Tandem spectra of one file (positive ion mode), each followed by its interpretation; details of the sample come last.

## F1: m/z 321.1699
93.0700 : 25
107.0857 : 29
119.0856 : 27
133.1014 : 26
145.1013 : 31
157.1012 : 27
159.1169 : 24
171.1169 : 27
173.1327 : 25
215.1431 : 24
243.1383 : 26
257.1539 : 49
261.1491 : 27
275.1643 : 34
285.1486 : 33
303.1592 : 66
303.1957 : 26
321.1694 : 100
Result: Ion C18H25O5+, likely [M+H]+ of C18H24O5; structure open. (p = 0.90). Retention 7.1 min.
Peaks: 321.1694 precursor; 303.1592 C18H23O4+ (H2O lost); 285.1486 C18H21O3+ (2 H2O lost); 275.1643 C17H23O3+ (CH2O2 lost); 261.1491 C16H21O3+ (C2H4O2 lost); 257.1539 C17H21O2+ (CH2O2 + H2O lost); 243.1383 C16H19O2+ (C2H6O3 lost); 215.1431 C15H19O+; 173.1327 C13H17+; 171.1169 C13H15+; 159.1169 C12H15+; 157.1012 C12H13+; 119.0856 C9H11+; 107.0857 C8H11+; 93.0700 C7H9+

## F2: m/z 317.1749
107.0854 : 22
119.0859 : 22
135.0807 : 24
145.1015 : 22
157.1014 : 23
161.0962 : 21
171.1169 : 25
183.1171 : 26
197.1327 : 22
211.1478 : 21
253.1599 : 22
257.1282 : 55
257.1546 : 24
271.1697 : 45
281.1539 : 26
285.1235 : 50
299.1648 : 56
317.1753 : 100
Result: Ion formula C19H25O4+; adduct and structure open. (p = 1.00). Retention 7.1 min.
Peaks: 317.1753 precursor; 299.1648 C19H23O3+ (H2O lost); 281.1539 C19H21O2+ (2 H2O lost); 271.1697 C18H23O2+ (CH2O2 lost); 257.1546 C17H21O2+ (C2H4O2 lost); 211.1478 C16H19+; 197.1327 C15H17+; 183.1171 C14H15+; 171.1169 C13H15+; 161.0962 C11H13O+; 157.1014 C12H13+; 119.0859 C9H11+; 107.0854 C8H11+

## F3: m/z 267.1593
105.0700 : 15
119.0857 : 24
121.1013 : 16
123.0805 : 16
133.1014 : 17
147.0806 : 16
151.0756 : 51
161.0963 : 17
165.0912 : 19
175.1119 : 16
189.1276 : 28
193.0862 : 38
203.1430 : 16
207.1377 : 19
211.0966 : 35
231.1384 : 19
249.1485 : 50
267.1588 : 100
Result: Level 3: related to the [M+H]+ ion of parthenolide, C=C1C(=O)OC2C1CCC(C)=CCCC1(C)OC21, with +H2O (+18.0106 Da). That gives C15H23O4+. The formula is firmer than the structure. Retention 6.9 min.
Peaks: 267.1588 precursor; 249.1485 C15H21O3+ (H2O lost); 231.1384 C15H19O2+ (2 H2O lost); 207.1377 C13H19O2+ (C2H4O2 lost); 203.1430 C14H19O+ (CH2O2 + H2O lost); 193.0862 C11H13O3+ (C4H10O lost); 189.1276 C13H17O+ (C2H6O3 lost); 175.1119 C12H15O+ (C3H8O3 lost); 165.0912 C10H13O2+; 161.0963 C11H13O+; 151.0756 C9H11O2+; 147.0806 C10H11O+; 119.0857 C9H11+; 105.0700 C8H9+

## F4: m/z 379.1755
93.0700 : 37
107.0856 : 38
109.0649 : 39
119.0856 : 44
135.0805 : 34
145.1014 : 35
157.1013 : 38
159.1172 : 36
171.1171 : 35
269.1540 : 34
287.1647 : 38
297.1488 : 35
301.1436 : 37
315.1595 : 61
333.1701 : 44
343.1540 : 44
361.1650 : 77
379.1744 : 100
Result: Ion C20H27O7+, likely [M+H]+ of C20H26O7; structure open. (p = 0.95). Retention 6.9 min.
Peaks: 379.1744 precursor; 361.1650 C20H25O6+ (H2O lost); 343.1540 C20H23O5+ (2 H2O lost); 333.1701 C19H25O5+ (CH2O2 lost); 315.1595 C19H23O4+ (CH2O2 + H2O lost); 301.1436 C18H21O4+ (C2H6O3 lost); 297.1488 C19H21O3+ (CH6O4 lost); 287.1647 C18H23O3+ (C2H4O4 lost); 269.1540 C18H21O2+; 171.1171 C13H15+; 159.1172 C12H15+; 157.1013 C12H13+; 119.0856 C9H11+; 109.0649 C7H9O+; 107.0856 C8H11+; 93.0700 C7H9+

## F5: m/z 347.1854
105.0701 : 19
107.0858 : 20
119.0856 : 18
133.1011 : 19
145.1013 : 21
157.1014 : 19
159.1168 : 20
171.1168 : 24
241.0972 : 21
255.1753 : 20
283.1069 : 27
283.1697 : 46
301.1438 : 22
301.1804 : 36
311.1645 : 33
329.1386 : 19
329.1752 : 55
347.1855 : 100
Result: Ion formula C20H27O5+; adduct and structure open. (p = 1.00). Retention 7.0 min.
Peaks: 347.1855 precursor; 329.1752 C20H25O4+ (H2O lost); 311.1645 C20H23O3+ (2 H2O lost); 301.1804 C19H25O3+ (CH2O2 lost); 301.1438 C18H21O4+ (C2H6O lost); 283.1697 C19H23O2+ (CH2O2 + H2O lost); 255.1753 C18H23O+ (C2H4O4 lost); 171.1168 C13H15+; 159.1168 C12H15+; 157.1014 C12H13+; 119.0856 C9H11+; 107.0858 C8H11+; 105.0701 C8H9+

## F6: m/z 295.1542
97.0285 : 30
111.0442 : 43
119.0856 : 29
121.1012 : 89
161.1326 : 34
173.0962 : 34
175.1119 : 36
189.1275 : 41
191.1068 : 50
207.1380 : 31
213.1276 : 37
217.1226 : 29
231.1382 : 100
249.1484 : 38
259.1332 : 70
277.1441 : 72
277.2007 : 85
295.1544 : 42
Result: Ion C16H23O5+, likely [M+H]+ of C16H22O5; structure open. (p = 0.95). Retention 6.9 min.
Peaks: 295.1544 precursor; 277.1441 C16H21O4+ (H2O lost); 259.1332 C16H19O3+ (2 H2O lost); 249.1484 C15H21O3+ (CH2O2 lost); 231.1382 C15H19O2+ (CH2O2 + H2O lost); 217.1226 C14H17O2+ (C2H6O3 lost); 213.1276 C15H17O+ (CH6O4 lost); 207.1380 C13H19O2+ (C3H4O3 lost); 191.1068 C12H15O2+; 189.1275 C13H17O+; 175.1119 C12H15O+; 173.0962 C12H13O+; 161.1326 C12H17+; 119.0856 C9H11+; 111.0442 C6H7O2+; 97.0285 C5H5O2+

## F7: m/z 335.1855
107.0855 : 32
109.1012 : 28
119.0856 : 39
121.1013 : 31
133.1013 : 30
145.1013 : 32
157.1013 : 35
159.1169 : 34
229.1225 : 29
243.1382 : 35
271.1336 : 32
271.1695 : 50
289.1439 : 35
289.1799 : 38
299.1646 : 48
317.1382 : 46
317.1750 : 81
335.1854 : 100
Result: Ion formula C19H27O5+; adduct and structure open. (p = 1.00). Retention 6.9 min.
Peaks: 335.1854 precursor; 317.1750 C19H25O4+ (H2O lost); 299.1646 C19H23O3+ (2 H2O lost); 289.1799 C18H25O3+ (CH2O2 lost); 289.1439 C17H21O4+ (C2H6O lost); 271.1695 C18H23O2+ (CH2O2 + H2O lost); 271.1336 C17H19O3+ (C2H8O2 lost); 243.1382 C16H19O2+ (C3H8O3 lost); 229.1225 C15H17O2+; 159.1169 C12H15+; 157.1013 C12H13+; 119.0856 C9H11+; 109.1012 C8H13+; 107.0855 C8H11+

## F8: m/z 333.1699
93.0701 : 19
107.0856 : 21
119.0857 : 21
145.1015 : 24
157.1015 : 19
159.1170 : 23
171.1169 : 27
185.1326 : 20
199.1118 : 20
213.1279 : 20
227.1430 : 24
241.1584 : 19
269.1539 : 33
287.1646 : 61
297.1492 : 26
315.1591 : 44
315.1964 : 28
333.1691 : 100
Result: Ion formula C19H25O5+; adduct and structure open. (p = 1.00). Retention 7.1 min.
Peaks: 333.1691 precursor; 315.1591 C19H23O4+ (H2O lost); 297.1492 C19H21O3+ (2 H2O lost); 287.1646 C18H23O3+ (CH2O2 lost); 269.1539 C18H21O2+ (CH2O2 + H2O lost); 241.1584 C17H21O+ (C2H4O4 lost); 227.1430 C16H19O+; 213.1279 C15H17O+; 199.1118 C14H15O+; 185.1326 C14H17+; 171.1169 C13H15+; 159.1170 C12H15+; 157.1015 C12H13+; 119.0857 C9H11+; 107.0856 C8H11+; 93.0701 C7H9+

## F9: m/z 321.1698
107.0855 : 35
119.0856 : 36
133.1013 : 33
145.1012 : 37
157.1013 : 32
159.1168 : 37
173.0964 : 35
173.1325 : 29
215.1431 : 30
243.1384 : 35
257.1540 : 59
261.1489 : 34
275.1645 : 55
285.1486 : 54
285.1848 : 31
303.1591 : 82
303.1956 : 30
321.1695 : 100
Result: Ion C18H25O5+, likely [M+H]+ of C18H24O5; structure open. (p = 0.90). Retention 7.0 min.
Peaks: 321.1695 precursor; 303.1591 C18H23O4+ (H2O lost); 285.1486 C18H21O3+ (2 H2O lost); 275.1645 C17H23O3+ (CH2O2 lost); 261.1489 C16H21O3+ (C2H4O2 lost); 257.1540 C17H21O2+ (CH2O2 + H2O lost); 243.1384 C16H19O2+ (C2H6O3 lost); 215.1431 C15H19O+; 173.1325 C13H17+; 173.0964 C12H13O+; 159.1168 C12H15+; 157.1013 C12H13+; 119.0856 C9H11+; 107.0855 C8H11+

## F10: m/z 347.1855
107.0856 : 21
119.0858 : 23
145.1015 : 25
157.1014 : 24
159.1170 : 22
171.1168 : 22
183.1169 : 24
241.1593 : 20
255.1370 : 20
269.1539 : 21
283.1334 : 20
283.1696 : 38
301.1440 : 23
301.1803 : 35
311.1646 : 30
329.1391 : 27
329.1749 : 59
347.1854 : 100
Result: Ion formula C20H27O5+; adduct and structure open. (p = 1.00). Retention 6.9 min.
Peaks: 347.1854 precursor; 329.1749 C20H25O4+ (H2O lost); 311.1646 C20H23O3+ (2 H2O lost); 301.1803 C19H25O3+ (CH2O2 lost); 301.1440 C18H21O4+ (C2H6O lost); 283.1696 C19H23O2+ (CH2O2 + H2O lost); 283.1334 C18H19O3+ (C2H8O2 lost); 269.1539 C18H21O2+ (C2H6O3 lost); 241.1593 C17H21O+; 183.1169 C14H15+; 171.1168 C13H15+; 159.1170 C12H15+; 157.1014 C12H13+; 119.0858 C9H11+; 107.0856 C8H11+

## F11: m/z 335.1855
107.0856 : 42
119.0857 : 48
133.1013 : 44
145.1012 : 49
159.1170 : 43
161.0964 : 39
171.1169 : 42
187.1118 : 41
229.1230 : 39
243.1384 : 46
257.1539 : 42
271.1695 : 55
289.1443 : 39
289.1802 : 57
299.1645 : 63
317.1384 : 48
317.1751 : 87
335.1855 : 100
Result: Ion formula C19H27O5+; adduct and structure open. (p = 1.00). Retention 7.0 min.
Peaks: 335.1855 precursor; 317.1751 C19H25O4+ (H2O lost); 299.1645 C19H23O3+ (2 H2O lost); 289.1802 C18H25O3+ (CH2O2 lost); 289.1443 C17H21O4+ (C2H6O lost); 271.1695 C18H23O2+ (CH2O2 + H2O lost); 257.1539 C17H21O2+ (C2H6O3 lost); 243.1384 C16H19O2+ (C3H8O3 lost); 229.1230 C15H17O2+; 187.1118 C13H15O+; 171.1169 C13H15+; 161.0964 C11H13O+; 159.1170 C12H15+; 119.0857 C9H11+; 107.0856 C8H11+

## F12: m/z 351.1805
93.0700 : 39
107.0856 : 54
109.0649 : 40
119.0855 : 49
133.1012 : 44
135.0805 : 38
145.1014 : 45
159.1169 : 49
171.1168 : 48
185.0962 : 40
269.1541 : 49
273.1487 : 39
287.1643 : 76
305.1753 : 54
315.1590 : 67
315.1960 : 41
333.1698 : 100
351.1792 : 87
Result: Ion C19H27O6+, likely [M+H]+ of C19H26O6; structure open. (p = 0.92). Retention 6.9 min.
Peaks: 351.1792 precursor; 333.1698 C19H25O5+ (H2O lost); 315.1590 C19H23O4+ (2 H2O lost); 305.1753 C18H25O4+ (CH2O2 lost); 287.1643 C18H23O3+ (CH2O2 + H2O lost); 273.1487 C17H21O3+ (C2H6O3 lost); 269.1541 C18H21O2+ (CH6O4 lost); 185.0962 C13H13O+; 171.1168 C13H15+; 159.1169 C12H15+; 119.0855 C9H11+; 109.0649 C7H9O+; 107.0856 C8H11+; 93.0700 C7H9+

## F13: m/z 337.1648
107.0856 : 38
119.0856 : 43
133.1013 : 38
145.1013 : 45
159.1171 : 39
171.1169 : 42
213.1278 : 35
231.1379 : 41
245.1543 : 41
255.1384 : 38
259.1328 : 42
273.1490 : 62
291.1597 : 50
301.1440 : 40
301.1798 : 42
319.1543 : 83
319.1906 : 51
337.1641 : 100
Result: Ion C18H25O6+, likely [M+H]+ of C18H24O6; structure open. (p = 0.98). Retention 6.9 min.
Peaks: 337.1641 precursor; 319.1543 C18H23O5+ (H2O lost); 301.1440 C18H21O4+ (2 H2O lost); 291.1597 C17H23O4+ (CH2O2 lost); 273.1490 C17H21O3+ (CH2O2 + H2O lost); 259.1328 C16H19O3+ (C2H6O3 lost); 255.1384 C17H19O2+ (CH6O4 lost); 245.1543 C16H21O2+ (C2H4O4 lost); 231.1379 C15H19O2+; 213.1278 C15H17O+; 171.1169 C13H15+; 159.1171 C12H15+; 119.0856 C9H11+; 107.0856 C8H11+

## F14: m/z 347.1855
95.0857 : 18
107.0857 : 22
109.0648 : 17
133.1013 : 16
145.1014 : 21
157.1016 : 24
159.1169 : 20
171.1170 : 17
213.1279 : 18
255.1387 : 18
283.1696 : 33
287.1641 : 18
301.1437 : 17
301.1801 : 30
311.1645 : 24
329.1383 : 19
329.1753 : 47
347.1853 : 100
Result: Ion formula C20H27O5+; adduct and structure open. (p = 1.00). Retention 7.1 min.
Peaks: 347.1853 precursor; 329.1753 C20H25O4+ (H2O lost); 311.1645 C20H23O3+ (2 H2O lost); 301.1801 C19H25O3+ (CH2O2 lost); 301.1437 C18H21O4+ (C2H6O lost); 287.1641 C18H23O3+ (C2H4O2 lost); 283.1696 C19H23O2+ (CH2O2 + H2O lost); 255.1387 C17H19O2+ (C3H8O3 lost); 213.1279 C15H17O+; 171.1170 C13H15+; 159.1169 C12H15+; 157.1016 C12H13+; 109.0648 C7H9O+; 107.0857 C8H11+; 95.0857 C7H11+

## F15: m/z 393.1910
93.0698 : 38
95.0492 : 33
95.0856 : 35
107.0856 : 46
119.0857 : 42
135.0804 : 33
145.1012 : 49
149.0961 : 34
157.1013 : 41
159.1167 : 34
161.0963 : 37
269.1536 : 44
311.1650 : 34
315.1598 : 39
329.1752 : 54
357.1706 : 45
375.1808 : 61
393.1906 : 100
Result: Ion C21H29O7+, likely [M+H]+ of C21H28O7; structure open. (p = 0.88). Retention 7.0 min.
Peaks: 393.1906 precursor; 375.1808 C21H27O6+ (H2O lost); 357.1706 C21H25O5+ (2 H2O lost); 329.1752 C20H25O4+ (CH2O2 + H2O lost); 315.1598 C19H23O4+ (C2H6O3 lost); 311.1650 C20H23O3+ (CH6O4 lost); 269.1536 C18H21O2+; 161.0963 C11H13O+; 159.1167 C12H15+; 157.1013 C12H13+; 149.0961 C10H13O+; 119.0857 C9H11+; 107.0856 C8H11+; 95.0856 C7H11+; 95.0492 C6H7O+; 93.0698 C7H9+

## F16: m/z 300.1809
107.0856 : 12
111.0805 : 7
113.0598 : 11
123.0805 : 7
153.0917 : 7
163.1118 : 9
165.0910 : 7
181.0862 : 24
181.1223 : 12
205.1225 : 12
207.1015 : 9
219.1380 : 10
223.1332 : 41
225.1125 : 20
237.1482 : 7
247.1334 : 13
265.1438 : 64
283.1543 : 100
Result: Ion C15H26NO5+, likely [M+NH4]+ of C15H22O5; structure open. (p = 0.98). Retention 6.9 min.
Peaks: 283.1543 C15H23O5+ (NH3 lost); 265.1438 C15H21O4+ (H2O + NH3 lost); 247.1334 C15H19O3+ (2 H2O + NH3 lost); 237.1482 C14H21O3+ (CH5NO2 lost); 225.1125 C12H17O4+ (C3H9NO lost); 223.1332 C13H19O3+ (C2H7NO2 lost); 219.1380 C14H19O2+ (CH7NO3 lost); 207.1015 C12H15O3+ (C3H11NO2 lost); 205.1225 C13H17O2+ (C2H9NO3 lost); 181.1223 C11H17O2+; 181.0862 C10H13O3+; 165.0910 C10H13O2+; 163.1118 C11H15O+; 153.0917 C9H13O2+; 113.0598 C6H9O2+; 111.0805 C7H11O+; 107.0856 C8H11+

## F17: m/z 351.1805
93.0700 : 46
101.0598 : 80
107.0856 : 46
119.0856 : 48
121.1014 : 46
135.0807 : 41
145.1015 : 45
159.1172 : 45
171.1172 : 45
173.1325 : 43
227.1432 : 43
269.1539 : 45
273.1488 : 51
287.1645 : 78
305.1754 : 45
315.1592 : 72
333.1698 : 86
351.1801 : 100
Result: Ion formula C19H27O6+; adduct and structure open. (p = 1.00). Retention 7.1 min.
Peaks: 351.1801 precursor; 333.1698 C19H25O5+ (H2O lost); 315.1592 C19H23O4+ (2 H2O lost); 305.1754 C18H25O4+ (CH2O2 lost); 287.1645 C18H23O3+ (CH2O2 + H2O lost); 273.1488 C17H21O3+ (C2H6O3 lost); 269.1539 C18H21O2+ (CH6O4 lost); 227.1432 C16H19O+; 173.1325 C13H17+; 171.1172 C13H15+; 159.1172 C12H15+; 119.0856 C9H11+; 107.0856 C8H11+; 101.0598 C5H9O2+; 93.0700 C7H9+

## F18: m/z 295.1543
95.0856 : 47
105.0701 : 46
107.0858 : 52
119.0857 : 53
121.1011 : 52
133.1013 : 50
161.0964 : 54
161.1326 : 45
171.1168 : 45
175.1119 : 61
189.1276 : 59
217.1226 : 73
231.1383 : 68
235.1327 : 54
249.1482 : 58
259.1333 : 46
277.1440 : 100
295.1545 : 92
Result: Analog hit: 6,7-bis(hydroxymethyl)-4,9a-dimethyl-2,7,8,9-tetrahydro-1H-benzo[7]annulen-3-one | CC1=C2C=C(CO)C(CO)CCC2(C)CCC1=O | [M+H]+ | delta +43.9898 | +CO2. So [M+H]+ of C16H22O5. Treat the relationship as a lead only. Retention 7.1 min.
Peaks: 295.1545 precursor; 277.1440 C16H21O4+ (H2O lost); 259.1333 C16H19O3+ (2 H2O lost); 249.1482 C15H21O3+ (CH2O2 lost); 235.1327 C14H19O3+ (C2H4O2 lost); 231.1383 C15H19O2+ (CH2O2 + H2O lost); 217.1226 C14H17O2+ (C2H6O3 lost); 189.1276 C13H17O+; 175.1119 C12H15O+; 171.1168 C13H15+; 161.1326 C12H17+; 161.0964 C11H13O+; 119.0857 C9H11+; 107.0858 C8H11+; 105.0701 C8H9+; 95.0856 C7H11+

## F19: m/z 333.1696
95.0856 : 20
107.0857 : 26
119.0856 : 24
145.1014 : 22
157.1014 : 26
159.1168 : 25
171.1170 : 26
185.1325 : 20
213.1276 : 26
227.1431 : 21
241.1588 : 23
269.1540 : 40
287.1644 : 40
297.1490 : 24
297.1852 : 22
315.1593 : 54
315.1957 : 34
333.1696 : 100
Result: Ion formula C19H25O5+; adduct and structure open. (p = 1.00). Retention 7.0 min.
Peaks: 333.1696 precursor; 315.1593 C19H23O4+ (H2O lost); 297.1490 C19H21O3+ (2 H2O lost); 287.1644 C18H23O3+ (CH2O2 lost); 269.1540 C18H21O2+ (CH2O2 + H2O lost); 241.1588 C17H21O+ (C2H4O4 lost); 227.1431 C16H19O+; 213.1276 C15H17O+; 185.1325 C14H17+; 171.1170 C13H15+; 159.1168 C12H15+; 157.1014 C12H13+; 119.0856 C9H11+; 107.0857 C8H11+; 95.0856 C7H11+

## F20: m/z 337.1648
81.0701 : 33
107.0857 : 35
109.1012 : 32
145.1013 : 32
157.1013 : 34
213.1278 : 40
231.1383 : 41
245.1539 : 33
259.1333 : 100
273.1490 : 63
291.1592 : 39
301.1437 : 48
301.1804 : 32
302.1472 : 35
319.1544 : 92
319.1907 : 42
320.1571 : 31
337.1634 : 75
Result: Ion C18H25O6+, likely [M+H]+ of C18H24O6; structure open. (p = 0.98). Retention 7.0 min.
Peaks: 337.1634 precursor; 319.1544 C18H23O5+ (H2O lost); 301.1437 C18H21O4+ (2 H2O lost); 291.1592 C17H23O4+ (CH2O2 lost); 273.1490 C17H21O3+ (CH2O2 + H2O lost); 259.1333 C16H19O3+ (C2H6O3 lost); 245.1539 C16H21O2+ (C2H4O4 lost); 231.1383 C15H19O2+; 213.1278 C15H17O+; 157.1013 C12H13+; 109.1012 C8H13+; 107.0857 C8H11+; 81.0701 C6H9+

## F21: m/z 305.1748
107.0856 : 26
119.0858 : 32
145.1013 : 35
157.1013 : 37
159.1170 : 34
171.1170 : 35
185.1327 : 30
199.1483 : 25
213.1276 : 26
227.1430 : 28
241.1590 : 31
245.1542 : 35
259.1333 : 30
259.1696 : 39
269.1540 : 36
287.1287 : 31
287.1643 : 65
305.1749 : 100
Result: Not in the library, but it fragments like parthenolide (C=C1C(=O)OC2C1CCC(C)=CCCC1(C)OC21) offset by +56.0262 = +C3H4O. Formula C18H24O4, [M+H]+. The link is tentative. Retention 7.0 min.
Peaks: 305.1749 precursor; 287.1643 C18H23O3+ (H2O lost); 269.1540 C18H21O2+ (2 H2O lost); 259.1696 C17H23O2+ (CH2O2 lost); 259.1333 C16H19O3+ (C2H6O lost); 245.1542 C16H21O2+ (C2H4O2 lost); 241.1590 C17H21O+ (CH2O2 + H2O lost); 227.1430 C16H19O+ (C2H6O3 lost); 213.1276 C15H17O+ (C3H8O3 lost); 185.1327 C14H17+; 171.1170 C13H15+; 159.1170 C12H15+; 157.1013 C12H13+; 119.0858 C9H11+; 107.0856 C8H11+

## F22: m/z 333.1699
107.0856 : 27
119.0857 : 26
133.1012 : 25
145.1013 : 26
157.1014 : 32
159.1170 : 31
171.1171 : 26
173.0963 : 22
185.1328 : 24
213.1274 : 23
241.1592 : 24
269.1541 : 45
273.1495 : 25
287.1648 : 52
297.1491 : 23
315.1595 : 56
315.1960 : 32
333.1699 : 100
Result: Ion formula C19H25O5+; adduct and structure open. (p = 1.00). Retention 6.9 min.
Peaks: 333.1699 precursor; 315.1595 C19H23O4+ (H2O lost); 297.1491 C19H21O3+ (2 H2O lost); 287.1648 C18H23O3+ (CH2O2 lost); 273.1495 C17H21O3+ (C2H4O2 lost); 269.1541 C18H21O2+ (CH2O2 + H2O lost); 241.1592 C17H21O+ (C2H4O4 lost); 213.1274 C15H17O+; 185.1328 C14H17+; 173.0963 C12H13O+; 171.1171 C13H15+; 159.1170 C12H15+; 157.1014 C12H13+; 119.0857 C9H11+; 107.0856 C8H11+

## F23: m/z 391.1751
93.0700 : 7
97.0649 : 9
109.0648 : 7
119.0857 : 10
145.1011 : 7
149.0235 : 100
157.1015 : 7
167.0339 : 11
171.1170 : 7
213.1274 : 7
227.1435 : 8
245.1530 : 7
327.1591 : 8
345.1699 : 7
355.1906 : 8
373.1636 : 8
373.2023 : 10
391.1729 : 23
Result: Ion C21H27O7+, likely [M+H]+ of C21H26O7; structure open. (p = 0.83). Retention 7.0 min.
Peaks: 391.1729 precursor; 373.1636 C21H25O6+ (H2O lost); 345.1699 C20H25O5+ (CH2O2 lost); 327.1591 C20H23O4+ (CH2O2 + H2O lost); 245.1530 C16H21O2+; 227.1435 C16H19O+; 213.1274 C15H17O+; 171.1170 C13H15+; 167.0339 C8H7O4+; 157.1015 C12H13+; 149.0235 C8H5O3+; 119.0857 C9H11+; 109.0648 C7H9O+; 97.0649 C6H9O+; 93.0700 C7H9+

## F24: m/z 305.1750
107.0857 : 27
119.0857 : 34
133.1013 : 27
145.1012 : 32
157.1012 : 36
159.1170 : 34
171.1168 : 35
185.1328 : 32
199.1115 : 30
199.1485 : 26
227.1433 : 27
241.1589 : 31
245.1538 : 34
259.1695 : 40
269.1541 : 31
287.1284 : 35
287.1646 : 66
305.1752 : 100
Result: Ion formula C18H25O4+; adduct and structure open. (p = 1.00). Retention 7.1 min.
Peaks: 305.1752 precursor; 287.1646 C18H23O3+ (H2O lost); 269.1541 C18H21O2+ (2 H2O lost); 259.1695 C17H23O2+ (CH2O2 lost); 245.1538 C16H21O2+ (C2H4O2 lost); 241.1589 C17H21O+ (CH2O2 + H2O lost); 227.1433 C16H19O+ (C2H6O3 lost); 199.1485 C15H19+; 199.1115 C14H15O+; 185.1328 C14H17+; 171.1168 C13H15+; 159.1170 C12H15+; 157.1012 C12H13+; 119.0857 C9H11+; 107.0857 C8H11+

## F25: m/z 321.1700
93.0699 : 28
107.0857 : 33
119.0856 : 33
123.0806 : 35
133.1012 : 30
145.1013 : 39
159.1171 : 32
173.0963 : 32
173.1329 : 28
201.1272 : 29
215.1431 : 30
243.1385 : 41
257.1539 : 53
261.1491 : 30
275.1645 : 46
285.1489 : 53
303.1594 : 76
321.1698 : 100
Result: Ion formula C18H25O5+; adduct and structure open. (p = 1.00). Retention 6.9 min.
Peaks: 321.1698 precursor; 303.1594 C18H23O4+ (H2O lost); 285.1489 C18H21O3+ (2 H2O lost); 275.1645 C17H23O3+ (CH2O2 lost); 261.1491 C16H21O3+ (C2H4O2 lost); 257.1539 C17H21O2+ (CH2O2 + H2O lost); 243.1385 C16H19O2+ (C2H6O3 lost); 215.1431 C15H19O+; 201.1272 C14H17O+; 173.1329 C13H17+; 173.0963 C12H13O+; 159.1171 C12H15+; 119.0856 C9H11+; 107.0857 C8H11+; 93.0699 C7H9+

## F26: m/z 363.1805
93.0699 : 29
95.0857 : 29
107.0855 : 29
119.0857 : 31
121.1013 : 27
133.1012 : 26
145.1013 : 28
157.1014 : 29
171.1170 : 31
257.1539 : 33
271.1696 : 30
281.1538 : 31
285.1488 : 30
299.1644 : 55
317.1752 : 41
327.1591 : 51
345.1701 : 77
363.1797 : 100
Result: Ion C20H27O6+, likely [M+H]+ of C20H26O6; structure open. (p = 0.92). Retention 6.9 min.
Peaks: 363.1797 precursor; 345.1701 C20H25O5+ (H2O lost); 327.1591 C20H23O4+ (2 H2O lost); 317.1752 C19H25O4+ (CH2O2 lost); 299.1644 C19H23O3+ (CH2O2 + H2O lost); 285.1488 C18H21O3+ (C2H6O3 lost); 281.1538 C19H21O2+ (CH6O4 lost); 271.1696 C18H23O2+ (C2H4O4 lost); 257.1539 C17H21O2+; 171.1170 C13H15+; 157.1014 C12H13+; 119.0857 C9H11+; 107.0855 C8H11+; 95.0857 C7H11+; 93.0699 C7H9+

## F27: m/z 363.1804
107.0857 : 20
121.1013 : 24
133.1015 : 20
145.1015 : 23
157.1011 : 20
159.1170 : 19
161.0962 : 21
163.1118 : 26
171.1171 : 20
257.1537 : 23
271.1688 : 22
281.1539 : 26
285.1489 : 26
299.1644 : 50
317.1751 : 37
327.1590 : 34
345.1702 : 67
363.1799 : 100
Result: Ion C20H27O6+, likely [M+H]+ of C20H26O6; structure open. (p = 0.92). Retention 7.0 min.
Peaks: 363.1799 precursor; 345.1702 C20H25O5+ (H2O lost); 327.1590 C20H23O4+ (2 H2O lost); 317.1751 C19H25O4+ (CH2O2 lost); 299.1644 C19H23O3+ (CH2O2 + H2O lost); 285.1489 C18H21O3+ (C2H6O3 lost); 281.1539 C19H21O2+ (CH6O4 lost); 271.1688 C18H23O2+ (C2H4O4 lost); 257.1537 C17H21O2+; 171.1171 C13H15+; 163.1118 C11H15O+; 161.0962 C11H13O+; 159.1170 C12H15+; 157.1011 C12H13+; 107.0857 C8H11+

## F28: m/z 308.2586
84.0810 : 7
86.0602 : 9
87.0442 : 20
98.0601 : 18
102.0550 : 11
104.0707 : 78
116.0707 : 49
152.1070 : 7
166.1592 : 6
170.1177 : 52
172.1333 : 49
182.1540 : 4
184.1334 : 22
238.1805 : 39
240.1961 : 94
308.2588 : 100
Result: Ion formula C19H34NO2+; adduct and structure open. (p = 1.00). Retention 7.0 min.
Peaks: 308.2588 precursor; 240.1961 C14H26NO2+ (C5H8 lost); 238.1805 C14H24NO2+ (C5H10 lost); 184.1334 C10H18NO2+; 182.1540 C11H20NO+; 172.1333 C9H18NO2+; 170.1177 C9H16NO2+; 166.1592 C11H20N+; 152.1070 C9H14NO+; 116.0707 C5H10NO2+; 104.0707 C4H10NO2+; 102.0550 C4H8NO2+; 98.0601 C5H8NO+; 87.0442 C4H7O2+; 86.0602 C4H8NO+; 84.0810 C5H10N+

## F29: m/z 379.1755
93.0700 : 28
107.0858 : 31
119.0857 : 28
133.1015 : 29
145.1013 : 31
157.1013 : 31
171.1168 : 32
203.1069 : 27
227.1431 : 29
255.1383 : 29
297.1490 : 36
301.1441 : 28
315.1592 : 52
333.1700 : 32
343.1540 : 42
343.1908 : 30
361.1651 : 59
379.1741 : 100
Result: Ion C20H27O7+, likely [M+H]+ of C20H26O7; structure open. (p = 0.95). Retention 7.0 min.
Peaks: 379.1741 precursor; 361.1651 C20H25O6+ (H2O lost); 343.1540 C20H23O5+ (2 H2O lost); 333.1700 C19H25O5+ (CH2O2 lost); 315.1592 C19H23O4+ (CH2O2 + H2O lost); 301.1441 C18H21O4+ (C2H6O3 lost); 297.1490 C19H21O3+ (CH6O4 lost); 255.1383 C17H19O2+; 227.1431 C16H19O+; 203.1069 C13H15O2+; 171.1168 C13H15+; 157.1013 C12H13+; 119.0857 C9H11+; 107.0858 C8H11+; 93.0700 C7H9+

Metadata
Source given for the study: environmental samples
Instrument: Q Exactive
Material: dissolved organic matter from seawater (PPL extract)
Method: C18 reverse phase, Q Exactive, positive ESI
Extract: solid phase extraction (PPL), methanol
Title: Lab ETNP 2017 and 2018
Tags: DOM, marine metabolomes
Accession: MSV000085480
